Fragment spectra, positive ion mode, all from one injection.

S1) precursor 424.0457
+++ (above 30% of base peak):
261.015 [C12H9N2OS2+ (C5H9NO3S lost)]; 424.045 [C17H18N3O4S3+ precursor]
++ (10-30%):
126.037 [C6H8NS+]; 307.021 [C13H11N2O3S2+ (C4H7NOS lost)]; 406.035 [C17H16N3O3S3+ (H2O lost)]
+ (below 10%):
90.037; 141.978 [C5H4NS2+]; 158.009 [C6H8NS2+]; 203.027 [C10H7N2OS+]; 219.989 [C10H6NOS2+]; 237.015; 275.031; 288.027; 289.010 [C13H9N2O2S2+ (C4H9NO2S lost)]; 303.026 [C14H11N2O2S2+ (C3H7NO2S lost)]; 304.985; 306.036; 316.058; 322.997; 360.028 [C16H14N3OS3+ (CH2O2 + H2O lost)]; 362.045; 378.040 [C16H16N3O2S3+ (CH2O2 lost)]
Which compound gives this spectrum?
Likely formula C17H17N3O4S3 ([M+H]+, ion C17H18N3O4S3+). Likely class: Carboxylic acids and derivatives. Retention time: 461 s.

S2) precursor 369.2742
+++ (above 30% of base peak):
87.055 [C3H7N2O+]; 88.039 [C3H6NO2+]; 133.061 [C4H9N2O3+]
++ (10-30%):
123.042; 324.254 [C19H34NO3+ (CH3NO lost)]; 352.249 [C20H34NO4+ (NH3 lost)]
+ (below 10%):
81.070 [C6H9+]; 83.086 [C6H11+]; 95.086 [C7H11+]; 97.101 [C7H13+]; 116.034 [C4H6NO3+]; 121.101 [C9H13+]; 135.116 [C10H15+]; 137.057; 149.133 [C11H17+]; 181.084; 209.078; 219.211 [C16H27+ (C4H10N2O4 lost)]; 237.110; 237.221 [C16H29O+ (C4H8N2O3 lost)]; 295.152; 306.243 [C19H32NO2+ (CH5NO2 lost)]
Annotation?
FA 16:1 amide of asparagine, C20H36N2O4, [M+H]+ (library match). Double-bond position and branching are not determined. (N-acyl amide). Retention time: 551 s.

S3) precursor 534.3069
+++ (above 30% of base peak):
147.080 [C10H11O+]; 171.102 [C9H15O3+]
++ (10-30%):
81.070 [C6H9+]; 85.065 [C5H9O+]; 111.080 [C7H11O+]; 131.085 [C10H11+]; 153.091 [C9H13O2+]; 189.112 [C9H17O4+]; 290.269 [C16H36NO3+]; 335.185 [C19H27O5+ (C10H17NO3 lost)]; 353.195 [C19H29O6+ (C10H15NO2 lost)]
+ (below 10%):
79.055 [C6H7+]; 83.049 [C5H7O+]; 91.054 [C7H7+]; 93.070 [C7H9+]; 95.086 [C7H11+]; 109.065 [C7H9O+]; 123.080 [C8H11O+]; 135.080 [C9H11O+]; 163.076 [C10H11O2+]; 165.091 [C10H13O2+]; 262.923
What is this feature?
Likely formula C29H40O8 ([M+NH4]+, ion C29H44NO8+). Retention time: 525 s.

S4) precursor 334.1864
+++ (above 30% of base peak):
97.065 [C6H9O+]; 99.044 [C5H7O2+]; 101.060 [C5H9O2+]; 113.060 [C6H9O2+]; 115.075 [C6H11O2+]
++ (10-30%):
85.065 [C5H9O+]; 95.086 [C7H11+]; 109.065 [C7H9O+]; 111.044 [C6H7O2+]; 111.080 [C7H11O+]; 123.080 [C8H11O+]; 125.060 [C7H9O2+]; 127.075 [C7H11O2+]; 131.070 [C6H11O3+]; 169.086 [C9H13O3+ (C6H15NO4 lost)]
+ (below 10%):
81.070 [C6H9+]; 83.086 [C6H11+]; 137.095 [C9H13O+ (C6H15NO6 lost)]; 157.086 [C8H13O3+ (C7H15NO4 lost)]; 165.092 [C10H13O2+ (C5H15NO5 lost)]; 171.101 [C9H15O3+ (C6H13NO4 lost)]; 332.670
Annotation?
Likely formula C15H24O7 ([M+NH4]+, ion C15H28NO7+). Retention time: 552 s.

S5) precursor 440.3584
+++ (above 30% of base peak):
85.101 [C6H13+]; 89.060 [C4H9O2+]; 133.086 [C6H13O3+]
++ (10-30%):
177.112 [C8H17O4+]; 283.175 [C12H27O7+ (C10H23N lost)]; 423.332 [C22H47O7+ (NH3 lost)]
+ (below 10%):
83.086 [C6H11+]; 87.044; 90.977; 97.101; 99.117 [C7H15+]; 117.091; 131.070; 140.068; 141.164 [C10H21+]; 151.097; 195.122; 221.139; 229.217 [C14H29O2+]; 239.149; 273.242; 372.164
What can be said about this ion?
Likely formula C22H46O7 ([M+NH4]+, ion C22H50NO7+). Likely class: Organooxygen compounds. Retention time: 536 s.
Possible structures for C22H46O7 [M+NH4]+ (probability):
CCCCCCCCCCOCCOCCOCCOCCOCCOCCO 0.45
CC(C)CCCCCCCOCCOCCOCCOCCOCCOCCO 0.06
none of these 0.49

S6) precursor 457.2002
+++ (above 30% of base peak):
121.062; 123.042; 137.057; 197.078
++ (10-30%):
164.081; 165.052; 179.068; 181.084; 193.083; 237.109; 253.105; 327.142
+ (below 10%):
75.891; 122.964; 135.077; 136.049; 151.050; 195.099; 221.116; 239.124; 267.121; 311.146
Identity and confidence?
Not annotated. Retention time: 487 s.

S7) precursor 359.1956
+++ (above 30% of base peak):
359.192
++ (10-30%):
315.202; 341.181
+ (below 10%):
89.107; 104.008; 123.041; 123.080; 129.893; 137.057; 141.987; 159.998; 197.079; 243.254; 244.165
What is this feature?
No annotation. Retention time: 470 s.

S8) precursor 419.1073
+++ (above 30% of base peak):
419.108 [C18H24N2NaO4S2+ precursor]
++ (10-30%):
123.042 [C5H8NaO2+]; 255.057 [C12H12N2NaOS+ (C6H12O3S lost)]
+ (below 10%):
90.977; 97.065 [C6H9O+]; 108.856; 137.057 [C6H10NaO2+]; 153.052; 179.067; 179.793; 197.079; 211.094; 246.002 [C10H9NNaOS2+ (C8H15NO3 lost)]; 271.115; 289.043 [C12H14N2NaOS2+ (C6H10O3 lost)]; 317.039 [C13H14N2NaO2S2+ (C5H10O2 lost)]; 345.153
Annotation?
Likely formula C18H24N2O4S2 ([M+Na]+, ion C18H24N2NaO4S2+). Another ion of the same compound would help confirm this. Retention time: 495 s.

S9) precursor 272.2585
+++ (above 30% of base peak):
254.248 [C16H32NO+ (H2O lost)]; 272.259 [C16H34NO2+ precursor]
++ (10-30%):
100.076 [C5H10NO+ (C11H24O lost)]
+ (below 10%):
86.060 [C4H8NO+ (C12H26O lost)]; 88.076; 104.071; 118.086; 191.179; 195.138; 199.097; 212.237; 237.185; 255.159
What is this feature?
Likely formula C16H33NO2 ([M+H]+, ion C16H34NO2+). Retention time: 458 s.
Possible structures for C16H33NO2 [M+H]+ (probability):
CCCCCCCCCCCCN1CCOC(O)C1 (in silico) 0.11
none of these 0.89

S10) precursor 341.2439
+++ (above 30% of base peak):
87.055 [C3H7N2O+]; 88.039 [C3H6NO2+]; 133.061 [C4H9N2O3+]
++ (10-30%):
296.222 [C17H30NO3+ (CH3NO lost)]; 324.217 [C18H30NO4+ (NH3 lost)]
+ (below 10%):
81.070 [C6H9+]; 83.086 [C6H11+]; 93.070; 95.086 [C7H11+]; 97.101; 107.086; 109.101 [C8H13+]; 111.117; 116.034 [C4H6NO3+]; 121.101 [C9H13+]; 123.042; 135.117 [C10H15+]; 149.133; 191.180 [C14H23+ (C4H10N2O4 lost)]; 209.190 [C14H25O+ (C4H8N2O3 lost)]; 261.184; 278.212 [C17H28NO2+ (CH5NO2 lost)]
Annotation?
Likely formula C18H32N2O4 ([M+H]+, ion C18H33N2O4+). Likely class: Carboxylic acids and derivatives. Retention time: 499 s.

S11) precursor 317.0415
+++ (above 30% of base peak):
317.041 [C15H13N2O2S2+ precursor]
++ (10-30%):
97.011 [C5H5S+]; 299.031 [C15H11N2OS2+ (H2O lost)]
+ (below 10%):
113.059; 141.978 [C5H4NS2+ (C10H9NO2 lost)]; 179.994 [C8H6NS2+ (C7H7NO2 lost)]; 180.076; 198.004 [C8H8NOS2+ (C7H5NO lost)]; 203.027 [C10H7N2OS+ (C5H6OS lost)]; 219.989; 222.022; 259.131; 261.015 [C12H9N2OS2+ (C3H4O lost)]; 286.219; 313.302
Which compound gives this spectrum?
Likely formula C15H12N2O2S2 ([M+H]+, ion C15H13N2O2S2+). Retention time: 552 s.

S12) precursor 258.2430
+++ (above 30% of base peak):
258.243 [C15H32NO2+ precursor]
++ (10-30%):
88.076 [C4H10NO+ (C11H22O lost)]; 118.086 [C5H12NO2+ (C10H20 lost)]; 228.232 [C14H30NO+ (CH2O lost)]; 240.232 [C15H30NO+ (H2O lost)]
+ (below 10%):
81.070; 83.086 [C6H11+ (C9H21NO2 lost)]; 85.101 [C6H13+ (C9H19NO2 lost)]; 86.060 [C4H8NO+ (C11H24O lost)]; 90.055 [C3H8NO2+ (C12H24 lost)]; 97.101; 98.096 [C6H12N+ (C9H20O2 lost)]; 112.112; 113.060 [C6H9O2+ (C9H23N lost)]; 198.221 [C13H28N+ (C2H4O2 lost)]; 210.221 [C14H28N+ (CH4O2 lost)]; 212.237 [C14H30N+ (CH2O2 lost)]; 241.144
What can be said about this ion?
Ion formula C15H32NO2+; adduct and structure open. Retention time: 480 s.

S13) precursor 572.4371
+++ (above 30% of base peak):
85.101 [C6H13+]; 89.060 [C4H9O2+]; 133.086 [C6H13O3+]
++ (10-30%):
177.112 [C8H17O4+]; 555.414
+ (below 10%):
81.070; 83.086 [C6H11+]; 87.044 [C4H7O2+]; 91.866; 117.091 [C6H13O2+]; 131.071 [C6H11O3+]; 141.163 [C10H21+]; 163.019; 229.216 [C14H29O2+]; 291.799; 308.852; 572.429
What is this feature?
Level 3: related to the [M+NH4]+ ion of Polidocanol, CCCCCCCCCCCCOCCOCCOCCOCCOCCOCCOCCOCCOCCO, with -C2H4 (-28.0313 Da). Ion C28H62NO10+, neutral C28H58O10. The formula is firmer than the structure. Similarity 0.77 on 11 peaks. Retention time: 535 s.

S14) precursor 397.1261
+++ (above 30% of base peak):
190.032 [C10H8NOS+]; 212.074 [C10H14NO2S+ (C8H11NO2S lost)]; 365.099 [C17H21N2O3S2+ (CH4O lost)]; 397.125 [C18H25N2O4S2+ precursor]
++ (10-30%):
244.100 [C11H18NO3S+ (C7H7NOS lost)]; 379.115 [C18H23N2O3S2+ (H2O lost)]
+ (below 10%):
113.042 [C6H9S+]; 114.037; 120.044; 123.042; 173.073; 180.048 [C9H10NOS+]; 186.058 [C8H12NO2S+]; 200.074 [C9H14NO2S+ (C9H11NO2S lost)]; 204.048; 207.059; 209.078; 218.085 [C9H16NO3S+ (C9H9NOS lost)]; 237.110; 246.060; 278.089; 351.136
What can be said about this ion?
Likely formula C18H24N2O4S2 ([M+H]+, ion C18H25N2O4S2+). Retention time: 494 s.
Possible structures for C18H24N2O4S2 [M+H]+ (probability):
COC(=O)C(C)(C)C(O)C1CSC(C2CSC(c3ccccc3O)=N2)N1 (in silico) 0.06
COC(=O)C(C)CC(O)C1CSC(C2CSC(c3ccccc3O)=N2)N1 (in silico) 0.05
COC(=O)CCCC(O)C1CSC(C2CSC(c3ccccc3O)=N2)N1 (in silico) 0.03
none of these 0.86

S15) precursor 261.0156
+++ (above 30% of base peak):
261.015 [C12H9N2OS2+ precursor]
++ (10-30%):
141.978 [C5H4NS2+ (C7H5NO lost)]
+ (below 10%):
98.006 [C4H4NS+ (C8H5NOS lost)]; 233.021 [C11H9N2S2+ (CO lost)]
What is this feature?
Likely formula C12H8N2OS2 ([M+H]+, ion C12H9N2OS2+). Likely class: Azoles. Retention time: 514 s.
Possible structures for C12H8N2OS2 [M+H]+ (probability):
4-[4-(1,3-thiazol-2-yl)-1,3-thiazol-2-yl]phenol, Oc1ccc(-c2nc(-c3nccs3)cs2)cc1 0.04
2-[4-(1,3-thiazol-2-yl)-1,3-thiazol-2-yl]phenol, Oc1ccccc1-c1nc(-c2nccs2)cs1 0.04
3-[4-(1,3-thiazol-2-yl)-1,3-thiazol-2-yl]phenol, Oc1cccc(-c2nc(-c3nccs3)cs2)c1 0.04
none of these 0.88

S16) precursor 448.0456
+++ (above 30% of base peak):
219.989 [C10H6NOS2+]; 261.015 [C12H9N2OS2+ (C7H9NO3S lost)]; 285.069 [C15H13N2O2S+ (C4H5NO2S2 lost)]; 289.010 [C13H9N2O2S2+ (C6H9NO2S lost)]
++ (10-30%):
212.038 [C9H10NO3S+]; 448.045 [C19H18N3O4S3+ precursor]
+ (below 10%):
97.065; 99.044; 114.037; 123.080; 160.043 [C6H10NO2S+]; 166.032; 168.047; 184.042 [C8H10NO2S+]; 203.027; 237.015; 277.012; 319.058; 326.043; 343.004; 386.044; 414.056
Identity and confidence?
Likely formula C19H17N3O4S3 ([M+H]+, ion C19H18N3O4S3+). Retention time: 479 s.

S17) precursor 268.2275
+++ (above 30% of base peak):
100.039 [C4H6NO2+ (C12H24 lost)]; 250.217 [C16H28NO+ (H2O lost)]; 268.227 [C16H30NO2+ precursor]
++ (10-30%):
82.029 [C4H4NO+ (C12H26O lost)]; 83.013 [C4H3O2+ (C12H27N lost)]; 84.045 [C4H6NO+ (C12H24O lost)]; 90.977; 98.060 [C5H8NO+ (C11H22O lost)]; 110.060 [C6H8NO+ (C10H22O lost)]; 226.217 [C14H28NO+ (C2H2O lost)]
+ (below 10%):
81.070 [C6H9+ (C10H21NO2 lost)]; 82.066 [C5H8N+ (C11H22O2 lost)]; 83.086 [C6H11+ (C10H19NO2 lost)]; 93.070 [C7H9+ (C9H21NO2 lost)]; 95.085 [C7H11+ (C9H19NO2 lost)]; 96.044 [C5H6NO+ (C11H24O lost)]; 107.085 [C8H11+ (C8H19NO2 lost)]; 109.102 [C8H13+ (C8H17NO2 lost)]; 121.102 [C9H13+ (C7H17NO2 lost)]; 138.091 [C8H12NO+ (C8H18O lost)]; 152.107 [C9H14NO+ (C7H16O lost)]; 158.964
Best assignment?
Ion formula C16H30NO2+; adduct and structure open. Retention time: 515 s.

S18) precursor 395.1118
+++ (above 30% of base peak):
121.029 [C7H5O2+]; 208.043 [C10H10NO2S+ (C8H13NO2S lost)]; 258.062 [C11H16NO2S2+ (C7H7NO2 lost)]; 395.111 [C18H23N2O4S2+ precursor]
++ (10-30%):
120.045 [C7H6NO+]; 214.071 [C10H16NS2+ (C8H7NO4 lost)]
+ (below 10%):
100.022 [C4H6NS+]; 108.081 [C7H10N+]; 123.042; 137.058; 138.055 [C7H8NO2+]; 142.069 [C7H12NS+]; 162.055 [C9H8NO2+]; 178.033 [C9H8NOS+]; 188.075 [C8H14NO2S+]; 223.095; 231.099 [C10H19N2S2+ (C8H4O4 lost)]; 265.104; 275.089 [C11H19N2O2S2+ (C7H4O2 lost)]; 279.061 [C13H15N2OS2+ (C5H8O3 lost)]; 307.153; 351.121 [C17H23N2O2S2+ (CO2 lost)]
What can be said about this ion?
Likely formula C18H22N2O4S2 ([M+H]+, ion C18H23N2O4S2+). Likely class: Carboxylic acids and derivatives. Retention time: 503 s.
Possible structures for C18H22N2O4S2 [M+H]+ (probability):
CC1(C(=O)O)CSC(C(C)(C)C(O)C2CSC(c3ccccc3O)=N2)=N1 (in silico) 0.06
CC1(C(=O)O)CSC(C(C)(C)C(S)C2COC(c3ccccc3O)=N2)=N1 (in silico) 0.04
none of these 0.90

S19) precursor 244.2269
+++ (above 30% of base peak):
95.086 [C7H11+ (C7H19NO2 lost)]; 109.101 [C8H13+ (C6H17NO2 lost)]; 121.101 [C9H13+ (C5H17NO2 lost)]; 149.133 [C11H17+ (C3H13NO2 lost)]; 151.148 [C11H19+ (C3H11NO2 lost)]; 191.180 [C14H23+ (2 H2O + NH3 lost)]; 227.201 [C14H27O2+ (NH3 lost)]
++ (10-30%):
81.070 [C6H9+ (C8H21NO2 lost)]; 83.086 [C6H11+ (C8H19NO2 lost)]; 85.065 [C5H9O+ (C9H21NO lost)]; 99.081 [C6H11O+ (C8H19NO lost)]; 107.086 [C8H11+ (C6H19NO2 lost)]; 123.117 [C9H15+ (C5H15NO2 lost)]; 135.117; 167.107
+ (below 10%):
111.117 [C8H15+ (C6H15NO2 lost)]; 123.080 [C8H11O+ (C6H19NO lost)]; 127.112 [C8H15O+ (C6H15NO lost)]; 139.112; 153.127; 169.086; 209.190 [C14H25O+ (H2O + NH3 lost)]
What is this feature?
Ion formula C14H30NO2+; adduct and structure open. Retention time: 488 s.

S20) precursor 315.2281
+++ (above 30% of base peak):
87.055 [C3H7N2O+]; 88.039 [C3H6NO2+]; 133.061 [C4H9N2O3+ (C12H22O lost)]; 183.174 [C12H23O+ (C4H8N2O3 lost)]; 298.201 [C16H28NO4+ (NH3 lost)]
++ (10-30%):
95.086 [C7H11+]; 109.101 [C8H13+]; 200.201 [C12H26NO+ (C4H5NO3 lost)]
+ (below 10%):
81.070 [C6H9+]; 83.086 [C6H11+]; 85.101 [C6H13+]; 97.101; 98.024; 116.034 [C4H6NO3+ (C12H25NO lost)]; 123.117; 165.164; 315.229 [C16H31N2O4+ precursor]
Which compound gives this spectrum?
Likely formula C16H30N2O4 ([M+H]+, ion C16H31N2O4+). Likely class: Carboxylic acids and derivatives. Retention time: 470 s.

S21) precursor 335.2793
+++ (above 30% of base peak):
85.101 [C6H13+]; 89.060; 133.086; 195.123 [C8H19O5+ (C10H20 lost)]
++ (10-30%):
177.112; 335.279 [C18H39O5+ precursor]
+ (below 10%):
81.070; 83.086 [C6H11+]; 87.044; 97.101; 99.044; 99.117 [C7H15+]; 107.070 [C4H11O3+]; 108.873; 108.881; 123.041; 123.081; 141.164; 151.096 [C6H15O4+ (C12H24O lost)]; 277.141; 277.173; 312.714
What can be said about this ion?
Likely formula C18H38O5 ([M+H]+, ion C18H39O5+). Likely class: Organooxygen compounds. Retention time: 535 s.
Possible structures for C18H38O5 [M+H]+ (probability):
2-[2-[2-(2-decoxyethoxy)ethoxy]ethoxy]ethanol, CCCCCCCCCCOCCOCCOCCOCCO 0.30
2-[2-[2-[2-(3-methylnonoxy)ethoxy]ethoxy]ethoxy]ethanol, CCCCCCC(C)CCOCCOCCOCCOCCO 0.07
2-[2-[2-[2-(8-methylnonoxy)ethoxy]ethoxy]ethoxy]ethanol, CC(C)CCCCCCCOCCOCCOCCOCCO 0.06
2-[2-[2-[2-(7-methylnonoxy)ethoxy]ethoxy]ethoxy]ethanol, CCC(C)CCCCCCOCCOCCOCCOCCO 0.03
none of these 0.54

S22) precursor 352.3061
+++ (above 30% of base peak):
85.101 [C6H13+]; 89.060; 133.086; 195.123 [C8H19O5+ (C10H23N lost)]; 335.279 [C18H39O5+ (NH3 lost)]
++ (10-30%):
177.112
+ (below 10%):
83.086 [C6H11+]; 95.086; 97.065; 99.044; 99.117; 101.060; 107.070 [C4H11O3+]; 113.059; 115.075; 131.070; 141.163; 151.096 [C6H15O4+]; 179.068; 229.217; 294.141; 335.320
Best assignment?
Likely formula C18H38O5 ([M+NH4]+, ion C18H42NO5+). Likely class: Organooxygen compounds. Retention time: 545 s.
Possible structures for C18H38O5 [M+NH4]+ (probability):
2-[2-[2-(2-decoxyethoxy)ethoxy]ethoxy]ethanol, CCCCCCCCCCOCCOCCOCCOCCO 0.37
2-[2-[2-[2-(8-methylnonoxy)ethoxy]ethoxy]ethoxy]ethanol, CC(C)CCCCCCCOCCOCCOCCOCCO 0.05
none of these 0.58

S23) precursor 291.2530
+++ (above 30% of base peak):
85.101 [C6H13+]; 89.060; 151.097 [C6H15O4+ (C10H20 lost)]
++ (10-30%):
133.086
+ (below 10%):
81.070; 83.086; 90.977; 95.086; 99.116; 107.070 [C4H11O3+ (C12H24O lost)]; 109.102; 123.041; 123.081; 141.164; 230.929; 243.252
Annotation?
Ion formula C16H35O4+; adduct and structure open. Likely class: Organooxygen compounds. Retention time: 538 s.

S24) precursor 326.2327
+++ (above 30% of base peak):
88.039 [C3H6NO2+]; 95.086 [C7H11+]
++ (10-30%):
81.070 [C6H9+]; 85.101 [C6H13+]; 109.101 [C8H13+]; 123.117 [C9H15+]; 211.206 [C14H27O+ (C4H5NO3 lost)]; 228.232 [C14H30NO+ (C4H2O3 lost)]
+ (below 10%):
83.086 [C6H11+]; 88.076; 91.868; 97.101 [C7H13+]; 98.024 [C4H4NO2+]; 99.008; 102.091; 111.117 [C8H15+]; 116.034 [C4H6NO3+]; 137.132 [C10H17+ (C8H15NO4 lost)]; 151.148; 193.195; 308.222; 326.234 [C18H32NO4+ precursor]
Which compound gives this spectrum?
Ion formula C18H32NO4+; adduct and structure open. Likely class: Carboxylic acids and derivatives. Retention time: 538 s.

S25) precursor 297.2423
+++ (above 30% of base peak):
95.086 [C7H11+]; 109.101 [C8H13+ (C10H20O3 lost)]; 137.096 [C9H13O+ (C9H20O2 lost)]; 149.133 [C11H17+ (C7H16O3 lost)]; 279.232 [C18H31O2+ (H2O lost)]
++ (10-30%):
81.070 [C6H9+]; 83.086 [C6H11+]; 107.086 [C8H11+ (C10H22O3 lost)]; 111.081 [C7H11O+ (C11H22O2 lost)]; 111.117 [C8H15+ (C10H18O3 lost)]; 121.101 [C9H13+ (C9H20O3 lost)]; 123.117 [C9H15+ (C9H18O3 lost)]; 135.117 [C10H15+ (C8H18O3 lost)]; 137.133 [C10H17+ (C8H16O3 lost)]; 139.112 [C9H15O+ (C9H18O2 lost)]; 151.148 [C11H19+ (C7H14O3 lost)]; 203.180 [C15H23+ (C3H10O3 lost)]; 233.226 [C17H29+ (CH2O2 + H2O lost)]; 243.210 [C18H27+ (3 H2O lost)]; 261.221 [C18H29O+ (2 H2O lost)]; 297.242 [C18H33O3+ precursor]
+ (below 10%):
151.112 [C10H15O+ (C8H18O2 lost)]
Annotation?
Likely formula C18H32O3 ([M+H]+, ion C18H33O3+). Retention time: 550 s.

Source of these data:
Organism: Escherichia coli
MS platform: Q Exactive
Preparation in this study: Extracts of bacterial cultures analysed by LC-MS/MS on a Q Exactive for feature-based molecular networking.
Strain: Nissle
Dataset: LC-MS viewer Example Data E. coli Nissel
